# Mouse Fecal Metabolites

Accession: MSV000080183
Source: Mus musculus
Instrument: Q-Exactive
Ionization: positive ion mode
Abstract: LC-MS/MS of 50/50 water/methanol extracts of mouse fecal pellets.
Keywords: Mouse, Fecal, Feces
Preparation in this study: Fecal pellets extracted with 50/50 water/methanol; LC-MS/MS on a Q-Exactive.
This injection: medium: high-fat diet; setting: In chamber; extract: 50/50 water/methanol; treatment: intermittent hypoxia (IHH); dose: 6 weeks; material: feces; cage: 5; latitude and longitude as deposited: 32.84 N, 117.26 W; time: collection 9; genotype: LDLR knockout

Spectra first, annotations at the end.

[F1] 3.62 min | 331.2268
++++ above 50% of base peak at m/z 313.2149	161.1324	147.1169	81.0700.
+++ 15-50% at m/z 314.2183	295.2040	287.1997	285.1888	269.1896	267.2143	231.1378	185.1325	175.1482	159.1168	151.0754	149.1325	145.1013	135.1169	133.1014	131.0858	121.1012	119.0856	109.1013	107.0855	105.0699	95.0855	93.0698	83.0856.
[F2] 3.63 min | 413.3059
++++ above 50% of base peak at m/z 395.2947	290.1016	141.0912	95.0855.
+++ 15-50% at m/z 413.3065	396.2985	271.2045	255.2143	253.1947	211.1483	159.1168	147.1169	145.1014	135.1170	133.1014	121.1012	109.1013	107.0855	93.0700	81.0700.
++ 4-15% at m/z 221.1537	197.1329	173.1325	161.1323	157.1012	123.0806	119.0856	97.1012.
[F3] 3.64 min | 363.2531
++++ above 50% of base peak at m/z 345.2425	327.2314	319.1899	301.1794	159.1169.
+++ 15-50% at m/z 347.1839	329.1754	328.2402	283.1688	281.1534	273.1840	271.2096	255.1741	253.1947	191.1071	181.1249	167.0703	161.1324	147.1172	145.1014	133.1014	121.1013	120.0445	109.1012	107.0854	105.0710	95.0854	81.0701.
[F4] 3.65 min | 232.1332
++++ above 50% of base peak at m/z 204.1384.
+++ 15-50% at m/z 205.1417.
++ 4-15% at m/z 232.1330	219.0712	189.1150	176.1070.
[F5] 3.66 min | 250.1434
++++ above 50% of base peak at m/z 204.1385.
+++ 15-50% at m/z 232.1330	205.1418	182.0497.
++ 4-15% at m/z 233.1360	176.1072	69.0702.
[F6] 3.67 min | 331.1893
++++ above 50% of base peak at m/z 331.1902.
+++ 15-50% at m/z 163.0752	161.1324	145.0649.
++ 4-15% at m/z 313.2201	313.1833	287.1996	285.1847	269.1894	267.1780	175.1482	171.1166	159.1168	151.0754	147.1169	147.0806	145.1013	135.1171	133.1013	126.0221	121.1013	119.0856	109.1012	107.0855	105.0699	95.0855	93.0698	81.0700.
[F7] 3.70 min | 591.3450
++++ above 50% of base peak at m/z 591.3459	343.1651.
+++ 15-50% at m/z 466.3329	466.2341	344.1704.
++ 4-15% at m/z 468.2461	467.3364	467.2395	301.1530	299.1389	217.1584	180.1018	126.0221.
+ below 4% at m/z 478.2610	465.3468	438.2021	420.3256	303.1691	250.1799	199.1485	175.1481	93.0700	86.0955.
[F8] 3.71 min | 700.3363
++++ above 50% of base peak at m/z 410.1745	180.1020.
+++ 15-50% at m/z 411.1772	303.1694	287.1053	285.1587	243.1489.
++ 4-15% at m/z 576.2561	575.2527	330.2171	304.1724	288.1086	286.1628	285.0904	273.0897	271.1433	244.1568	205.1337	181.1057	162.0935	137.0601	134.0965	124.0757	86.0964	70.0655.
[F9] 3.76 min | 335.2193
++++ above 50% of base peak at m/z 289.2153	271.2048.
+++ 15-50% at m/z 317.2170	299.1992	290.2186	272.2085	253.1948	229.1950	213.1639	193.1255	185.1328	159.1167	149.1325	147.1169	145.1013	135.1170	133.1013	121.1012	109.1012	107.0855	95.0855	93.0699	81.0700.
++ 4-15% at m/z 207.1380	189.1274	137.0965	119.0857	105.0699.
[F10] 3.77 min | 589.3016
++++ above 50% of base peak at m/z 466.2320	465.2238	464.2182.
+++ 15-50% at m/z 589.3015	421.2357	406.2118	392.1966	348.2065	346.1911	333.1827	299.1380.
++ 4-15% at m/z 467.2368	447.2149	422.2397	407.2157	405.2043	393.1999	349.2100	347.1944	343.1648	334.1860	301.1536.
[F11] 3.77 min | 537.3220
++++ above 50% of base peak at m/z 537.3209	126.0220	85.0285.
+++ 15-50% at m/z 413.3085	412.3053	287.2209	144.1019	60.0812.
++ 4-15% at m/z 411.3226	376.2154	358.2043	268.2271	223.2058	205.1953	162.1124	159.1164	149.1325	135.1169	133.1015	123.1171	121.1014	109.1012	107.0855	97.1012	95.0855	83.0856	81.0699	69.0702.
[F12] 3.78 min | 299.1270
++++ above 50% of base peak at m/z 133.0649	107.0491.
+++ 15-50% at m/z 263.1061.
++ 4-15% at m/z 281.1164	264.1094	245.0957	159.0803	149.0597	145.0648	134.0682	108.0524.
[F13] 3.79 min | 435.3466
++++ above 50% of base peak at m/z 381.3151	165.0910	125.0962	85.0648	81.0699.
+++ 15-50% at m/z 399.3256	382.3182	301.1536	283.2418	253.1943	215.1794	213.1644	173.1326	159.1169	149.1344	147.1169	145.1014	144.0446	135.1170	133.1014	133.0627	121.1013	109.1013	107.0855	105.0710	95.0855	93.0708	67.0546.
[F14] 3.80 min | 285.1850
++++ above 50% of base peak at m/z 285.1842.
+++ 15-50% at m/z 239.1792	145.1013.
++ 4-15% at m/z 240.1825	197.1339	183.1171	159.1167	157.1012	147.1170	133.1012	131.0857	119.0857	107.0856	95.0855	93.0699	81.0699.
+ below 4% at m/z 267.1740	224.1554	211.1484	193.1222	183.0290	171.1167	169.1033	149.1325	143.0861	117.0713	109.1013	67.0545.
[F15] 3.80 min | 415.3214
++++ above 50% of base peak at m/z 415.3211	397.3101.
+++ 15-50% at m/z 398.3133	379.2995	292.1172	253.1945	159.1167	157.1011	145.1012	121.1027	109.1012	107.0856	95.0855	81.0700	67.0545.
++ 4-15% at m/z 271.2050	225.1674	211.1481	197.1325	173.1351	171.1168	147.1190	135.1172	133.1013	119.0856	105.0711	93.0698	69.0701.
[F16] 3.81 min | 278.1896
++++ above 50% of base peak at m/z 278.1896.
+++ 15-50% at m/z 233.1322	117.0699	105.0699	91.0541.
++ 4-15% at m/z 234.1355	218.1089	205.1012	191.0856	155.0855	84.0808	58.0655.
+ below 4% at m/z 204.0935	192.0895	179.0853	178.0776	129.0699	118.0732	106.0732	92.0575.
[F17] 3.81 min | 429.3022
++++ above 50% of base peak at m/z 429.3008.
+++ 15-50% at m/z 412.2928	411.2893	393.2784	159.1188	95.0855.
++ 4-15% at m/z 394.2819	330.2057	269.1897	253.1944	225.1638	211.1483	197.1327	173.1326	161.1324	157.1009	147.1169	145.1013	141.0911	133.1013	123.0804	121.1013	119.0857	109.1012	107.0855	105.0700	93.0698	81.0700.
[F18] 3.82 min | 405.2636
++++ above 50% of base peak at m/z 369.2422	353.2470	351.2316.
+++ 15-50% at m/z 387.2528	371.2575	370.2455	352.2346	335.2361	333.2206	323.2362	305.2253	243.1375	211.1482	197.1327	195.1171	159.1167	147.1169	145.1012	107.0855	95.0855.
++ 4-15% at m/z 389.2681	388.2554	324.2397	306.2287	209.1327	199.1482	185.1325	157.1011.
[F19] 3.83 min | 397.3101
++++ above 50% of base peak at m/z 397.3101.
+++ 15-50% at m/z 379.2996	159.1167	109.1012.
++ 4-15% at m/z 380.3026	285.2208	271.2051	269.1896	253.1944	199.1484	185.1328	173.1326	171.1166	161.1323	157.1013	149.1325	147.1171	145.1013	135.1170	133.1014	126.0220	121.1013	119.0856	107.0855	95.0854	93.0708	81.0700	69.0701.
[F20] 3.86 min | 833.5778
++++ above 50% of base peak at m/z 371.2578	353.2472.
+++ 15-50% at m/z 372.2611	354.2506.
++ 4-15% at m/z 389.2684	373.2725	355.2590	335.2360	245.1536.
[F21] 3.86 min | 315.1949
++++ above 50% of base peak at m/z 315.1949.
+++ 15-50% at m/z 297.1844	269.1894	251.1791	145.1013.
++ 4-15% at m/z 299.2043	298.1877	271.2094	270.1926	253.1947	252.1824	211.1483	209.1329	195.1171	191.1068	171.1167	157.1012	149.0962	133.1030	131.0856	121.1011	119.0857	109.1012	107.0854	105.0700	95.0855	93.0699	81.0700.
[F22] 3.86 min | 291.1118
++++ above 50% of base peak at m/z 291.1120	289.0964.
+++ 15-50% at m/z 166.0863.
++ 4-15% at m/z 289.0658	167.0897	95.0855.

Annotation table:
F1 (331.2268): Unknown.
F2 (413.3059): Ion formula C27H41O3+; adduct and structure open. Possibly formed in the source.
Peaks:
m/z 81.0700 C6H9+
m/z 93.0700 C7H9+
m/z 95.0855 C7H11+
m/z 97.1012 C7H13+
m/z 107.0855 C8H11+
m/z 109.1013 C8H13+
m/z 119.0856 C9H11+
m/z 121.1012 C9H13+
m/z 123.0806 C8H11O+
m/z 133.1014 C10H13+
m/z 135.1170 C10H15+
m/z 141.0912 C8H13O2+
m/z 145.1014 C11H13+
m/z 147.1169 C11H15+
m/z 157.1012 C12H13+
m/z 159.1168 C12H15+
m/z 161.1323 C12H17+
m/z 173.1325 C13H17+
m/z 197.1329 C15H17+
m/z 211.1483 C16H19+
m/z 221.1537 C14H21O2+
m/z 253.1947 C19H25+
m/z 271.2045 C19H27O+
m/z 395.2947 C27H39O2+ (H2O lost)
m/z 413.3065 precursor
F3 (363.2531): Ion formula C22H35O4+; adduct and structure open. Likely class: Steroids and steroid derivatives.
Peaks:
m/z 81.0701 C6H9+
m/z 95.0854 C7H11+
m/z 107.0854 C8H11+
m/z 109.1012 C8H13+
m/z 121.1013 C9H13+
m/z 133.1014 C10H13+
m/z 145.1014 C11H13+
m/z 147.1172 C11H15+
m/z 159.1169 C12H15+
m/z 161.1324 C12H17+
m/z 167.0703 C9H11O3+
m/z 191.1071 C12H15O2+
m/z 253.1947 C19H25+
m/z 273.1840 C18H25O2+ (C4H10O2 lost)
m/z 283.1688 C19H23O2+ (C3H12O2 lost)
m/z 301.1794 C19H25O3+ (C3H10O lost)
m/z 319.1899 C19H27O4+ (C3H8 lost)
m/z 327.2314 C22H31O2+ (2 H2O lost)
m/z 328.2402 C22H32O2+•
m/z 345.2425 C22H33O3+ (H2O lost)
F4 (232.1332): Ion formula C14H18NO2+; adduct and structure open.
Peaks:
m/z 176.1070 C11H14NO+ (C3H4O lost)
m/z 204.1384 C13H18NO+ (CO lost)
m/z 232.1330 precursor
F5 (250.1434): Ion formula C14H20NO3+; adduct and structure open.
Peaks:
m/z 69.0702 C5H9+
m/z 176.1072 C11H14NO+ (C3H6O2 lost)
m/z 204.1385 C13H18NO+ (CH2O2 lost)
m/z 232.1330 C14H18NO2+ (H2O lost)
F6 (331.1893): Ion formula C20H27O4+; adduct and structure open.
Peaks:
m/z 81.0700 C6H9+
m/z 93.0698 C7H9+
m/z 95.0855 C7H11+
m/z 105.0699 C8H9+
m/z 107.0855 C8H11+
m/z 109.1012 C8H13+
m/z 119.0856 C9H11+
m/z 121.1013 C9H13+
m/z 133.1013 C10H13+
m/z 135.1171 C10H15+
m/z 145.0649 C10H9O+
m/z 145.1013 C11H13+
m/z 147.0806 C10H11O+
m/z 147.1169 C11H15+
m/z 151.0754 C9H11O2+
m/z 159.1168 C12H15+
m/z 161.1324 C12H17+
m/z 163.0752 C10H11O2+
m/z 171.1166 C13H15+
m/z 175.1482 C13H19+
m/z 269.1894 C19H25O+ (CH2O3 lost)
m/z 285.1847 C19H25O2+ (CH2O2 lost)
m/z 287.1996 C19H27O2+ (CO2 lost)
m/z 331.1902 precursor
F7 (591.3450): No confident match or formula.
F8 (700.3363): Ion C35H50N5O8S+, likely [M+H]+ of C35H49N5O8S; structure open.
Peaks:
m/z 70.0655 C4H8N+
m/z 86.0964 C5H12N+
m/z 124.0757 C7H10NO+
m/z 134.0965 C9H12N+
m/z 137.0601 C8H9O2+
m/z 180.1020 C10H14NO2+
m/z 205.1337 C12H17N2O+
m/z 243.1489 C15H19N2O+
m/z 303.1694 C17H23N2O3+
m/z 330.2171 C19H28N3O2+
m/z 410.1745 C19H28N3O5S+
m/z 575.2527 C28H39N4O7S+
Chance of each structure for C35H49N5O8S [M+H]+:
0.06 CCC1=C(C)C(Cc2[nH]c(Cc3[nH]c(CC4NC(=O)C(C)=C4CC)c(C)c3CCC(=O)O)c(CCC(=O)NCCS(=O)(=O)O)c2C)NC1=O (in silico)
0.05 CCC1=C(C)C(Cc2[nH]c(Cc3[nH]c(CC4NC(=O)C(C)=C4CC)c(C)c3CCC(=O)NCCS(=O)(=O)O)c(CCC(=O)O)c2C)NC1=O (in silico)
0.89 not listed
F9 (335.2193): Ion C20H31O4+, likely [M+H]+ of C20H30O4; structure open.
Peaks:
m/z 81.0700 C6H9+
m/z 93.0699 C7H9+
m/z 95.0855 C7H11+
m/z 105.0699 C8H9+
m/z 107.0855 C8H11+
m/z 109.1012 C8H13+
m/z 119.0857 C9H11+
m/z 121.1012 C9H13+
m/z 133.1013 C10H13+
m/z 135.1170 C10H15+
m/z 137.0965 C9H13O+
m/z 145.1013 C11H13+
m/z 147.1169 C11H15+
m/z 149.1325 C11H17+
m/z 159.1167 C12H15+
m/z 185.1328 C14H17+
m/z 189.1274 C13H17O+
m/z 207.1380 C13H19O2+
m/z 213.1639 C16H21+
m/z 229.1950 C17H25+
m/z 253.1948 C19H25+ (CH6O4 lost)
m/z 271.2048 C19H27O+ (CH2O2 + H2O lost)
m/z 289.2153 C19H29O2+ (CH2O2 lost)
m/z 299.1992 C20H27O2+ (2 H2O lost)
Chance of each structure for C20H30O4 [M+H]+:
0.17 Agathic acid, C=C1CCC2C(C)(C(=O)O)CCCC2(C)C1CCC(C)=CC(=O)O
0.11 C=CC1(C)CC(O)C2(CCC3C(C)(C(=O)O)CCCC3(C)C2=O)C1
0.07 CC1(C(=O)O)CCCC2(C)C3CCC4CC3(CCC12)CC4C(=O)O
0.65 not listed
F10 (589.3016): Ion C33H41N4O6+, likely [M+H]+ of C33H40N4O6; structure open. Likely class: Tetrapyrroles and derivatives.
Peaks:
m/z 299.1380 C17H19N2O3+
m/z 301.1536 C17H21N2O3+
m/z 333.1827 C18H25N2O4+
m/z 343.1648 C19H23N2O4+
m/z 346.1911 C22H24N3O+
m/z 348.2065 C22H26N3O+
m/z 392.1966 C23H26N3O3+
m/z 406.2118 C24H28N3O3+
m/z 447.2149 C28H31O5+
m/z 464.2182 C26H30N3O5+
m/z 465.2238 C26H31N3O5+•
m/z 466.2320 C26H32N3O5+
m/z 589.3015 precursor
F11 (537.3220): Ion C25H49N2O8S+, likely [M+H]+ of C25H48N2O8S; structure open.
Peaks:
m/z 60.0812 C3H10N+
m/z 69.0702 C5H9+
m/z 81.0699 C6H9+
m/z 83.0856 C6H11+
m/z 85.0285 C4H5O2+
m/z 95.0855 C7H11+
m/z 97.1012 C7H13+
m/z 107.0855 C8H11+
m/z 109.1012 C8H13+
m/z 121.1014 C9H13+
m/z 123.1171 C9H15+
m/z 126.0220 C2H8NO3S+
m/z 133.1015 C10H13+
m/z 135.1169 C10H15+
m/z 144.1019 C7H14NO2+
m/z 149.1325 C11H17+
m/z 159.1164 C12H15+
m/z 162.1124 C7H16NO3+
m/z 205.1953 C15H25+
m/z 223.2058 C15H27O+
m/z 268.2271 C16H30NO2+
m/z 287.2209 C16H31O4+
m/z 358.2043 C18H32NO4S+
m/z 376.2154 C18H34NO5S+
m/z 411.3226 C23H43N2O4+
m/z 412.3053 C23H42NO5+
m/z 537.3209 precursor
Chance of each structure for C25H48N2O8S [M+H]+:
0.21 C[N+](C)(C)CC(CC(=O)[O-])OC(=O)CCCCCCCCCCCCCCC(=O)NCCS(=O)(=O)O (in silico)
0.79 not listed
F12 (299.1270): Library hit: Enterolactone; C18H18O4; [M+H]+; O=C1OCC(Cc2cccc(O)c2)C1Cc1cccc(O)c1.
Peaks:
m/z 107.0491 C7H7O+ from *Cc1cccc(O)c1
m/z 133.0649 C9H9O+
m/z 145.0648 C10H9O+
m/z 149.0597 C9H9O2+
m/z 159.0803 C11H11O+
m/z 245.0957 C18H13O+ (3 H2O lost)
m/z 263.1061 C18H15O2+ (2 H2O lost)
m/z 281.1164 C18H17O3+ (H2O lost)
F13 (435.3466): Ion formula C27H47O4+; adduct and structure open.
Peaks:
m/z 67.0546 C5H7+
m/z 81.0699 C6H9+
m/z 85.0648 C5H9O+
m/z 93.0708 C7H9+
m/z 95.0855 C7H11+
m/z 107.0855 C8H11+
m/z 109.1013 C8H13+
m/z 121.1013 C9H13+
m/z 125.0962 C8H13O+
m/z 133.1014 C10H13+
m/z 135.1170 C10H15+
m/z 145.1014 C11H13+
m/z 147.1169 C11H15+
m/z 159.1169 C12H15+
m/z 165.0910 C10H13O2+
m/z 173.1326 C13H17+
m/z 213.1644 C16H21+
m/z 215.1794 C16H23+
m/z 381.3151 C27H41O+ (3 H2O lost)
m/z 399.3256 C27H43O2+ (2 H2O lost)
F14 (285.1850): Ion formula C19H25O2+; adduct and structure open.
Peaks:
m/z 67.0545 C5H7+
m/z 81.0699 C6H9+
m/z 93.0699 C7H9+
m/z 95.0855 C7H11+
m/z 107.0856 C8H11+
m/z 109.1013 C8H13+
m/z 119.0857 C9H11+
m/z 131.0857 C10H11+
m/z 133.1012 C10H13+
m/z 143.0861 C11H11+
m/z 145.1013 C11H13+
m/z 147.1170 C11H15+
m/z 149.1325 C11H17+
m/z 157.1012 C12H13+
m/z 159.1167 C12H15+
m/z 171.1167 C13H15+
m/z 183.1171 C14H15+
m/z 193.1222 C12H17O2+ (C7H8 lost)
m/z 211.1484 C16H19+ (C3H6O2 lost)
m/z 224.1554 C17H20+•
m/z 239.1792 C18H23+ (CH2O2 lost)
m/z 267.1740 C19H23O+ (H2O lost)
m/z 285.1842 precursor
F15 (415.3214): Ion formula C27H43O3+; adduct and structure open.
Peaks:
m/z 67.0545 C5H7+
m/z 69.0701 C5H9+
m/z 81.0700 C6H9+
m/z 93.0698 C7H9+
m/z 95.0855 C7H11+
m/z 107.0856 C8H11+
m/z 109.1012 C8H13+
m/z 119.0856 C9H11+
m/z 133.1013 C10H13+
m/z 135.1172 C10H15+
m/z 145.1012 C11H13+
m/z 157.1011 C12H13+
m/z 159.1167 C12H15+
m/z 171.1168 C13H15+
m/z 197.1325 C15H17+
m/z 211.1481 C16H19+
m/z 253.1945 C19H25+
m/z 271.2050 C19H27O+
m/z 379.2995 C27H39O+ (2 H2O lost)
m/z 397.3101 C27H41O2+ (H2O lost)
m/z 415.3211 precursor
F16 (278.1896): Level 2: Amitriptyline | C20H23N | [M+H]+ | CN(C)CCC=C1c2ccccc2CCc2ccccc21.
Peaks:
m/z 58.0655 C3H8N+ dimethyliminium
m/z 84.0808 C5H10N+
m/z 91.0541 C7H7+ benzyl/tropylium
m/z 105.0699 C8H9+
m/z 117.0699 C9H9+
m/z 129.0699 C10H9+
m/z 155.0855 C12H11+
m/z 179.0853 C14H11+ (C6H13N lost)
m/z 191.0856 C15H11+ (C5H13N lost)
m/z 205.1012 C16H13+ from *C=C1c2ccccc2CCc2ccccc21
m/z 218.1089 C17H14+•
m/z 233.1322 C18H17+ (C2H7N lost)
m/z 278.1896 precursor
F17 (429.3022): Ion formula C27H41O4+; adduct and structure open. Likely class: Steroids and steroid derivatives.
Peaks:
m/z 81.0700 C6H9+
m/z 93.0698 C7H9+
m/z 95.0855 C7H11+
m/z 105.0700 C8H9+
m/z 107.0855 C8H11+
m/z 109.1012 C8H13+
m/z 119.0857 C9H11+
m/z 121.1013 C9H13+
m/z 123.0804 C8H11O+
m/z 133.1013 C10H13+
m/z 141.0911 C8H13O2+
m/z 145.1013 C11H13+
m/z 147.1169 C11H15+
m/z 157.1009 C12H13+
m/z 161.1324 C12H17+
m/z 173.1326 C13H17+
m/z 197.1327 C15H17+
m/z 211.1483 C16H19+
m/z 225.1638 C17H21+
m/z 253.1944 C19H25+
m/z 269.1897 C19H25O+
m/z 393.2784 C27H37O2+ (2 H2O lost)
m/z 411.2893 C27H39O3+ (H2O lost)
m/z 429.3008 precursor
F18 (405.2636): Ion formula C24H37O5+; adduct and structure open.
Peaks:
m/z 95.0855 C7H11+
m/z 107.0855 C8H11+
m/z 145.1012 C11H13+
m/z 147.1169 C11H15+
m/z 157.1011 C12H13+
m/z 159.1167 C12H15+
m/z 185.1325 C14H17+
m/z 195.1171 C15H15+
m/z 197.1327 C15H17+
m/z 199.1482 C15H19+
m/z 209.1327 C16H17+
m/z 211.1482 C16H19+
m/z 243.1375 C16H19O2+
m/z 305.2253 C23H29+
m/z 323.2362 C23H31O+ (CH6O4 lost)
m/z 333.2206 C24H29O+ (H8O4 lost)
m/z 351.2316 C24H31O2+ (3 H2O lost)
m/z 369.2422 C24H33O3+ (2 H2O lost)
m/z 387.2528 C24H35O4+ (H2O lost)
F19 (397.3101): Ion formula C27H41O2+; adduct and structure open.
Peaks:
m/z 69.0701 C5H9+
m/z 81.0700 C6H9+
m/z 93.0708 C7H9+
m/z 95.0854 C7H11+
m/z 107.0855 C8H11+
m/z 109.1012 C8H13+
m/z 119.0856 C9H11+
m/z 121.1013 C9H13+
m/z 133.1014 C10H13+
m/z 135.1170 C10H15+
m/z 145.1013 C11H13+
m/z 147.1171 C11H15+
m/z 149.1325 C11H17+
m/z 157.1013 C12H13+
m/z 159.1167 C12H15+
m/z 161.1323 C12H17+
m/z 171.1166 C13H15+
m/z 173.1326 C13H17+
m/z 185.1328 C14H17+
m/z 199.1484 C15H19+
m/z 253.1944 C19H25+
m/z 269.1896 C19H25O+
m/z 271.2051 C19H27O+
m/z 285.2208 C20H29O+
m/z 379.2996 C27H39O+ (H2O lost)
m/z 397.3101 precursor
F20 (833.5778): Unknown.
F21 (315.1949): Ion formula C20H27O3+; adduct and structure open.
Peaks:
m/z 81.0700 C6H9+
m/z 93.0699 C7H9+
m/z 95.0855 C7H11+
m/z 105.0700 C8H9+
m/z 107.0854 C8H11+
m/z 109.1012 C8H13+
m/z 119.0857 C9H11+
m/z 121.1011 C9H13+
m/z 131.0856 C10H11+
m/z 145.1013 C11H13+
m/z 149.0962 C10H13O+
m/z 157.1012 C12H13+
m/z 171.1167 C13H15+
m/z 191.1068 C12H15O2+
m/z 195.1171 C15H15+
m/z 209.1329 C16H17+
m/z 211.1483 C16H19+
m/z 251.1791 C19H23+ (CH2O2 + H2O lost)
m/z 253.1947 C19H25+ (CH2O3 lost)
m/z 269.1894 C19H25O+ (CH2O2 lost)
m/z 297.1844 C20H25O2+ (H2O lost)
m/z 315.1949 precursor
F22 (291.1118): Unknown.
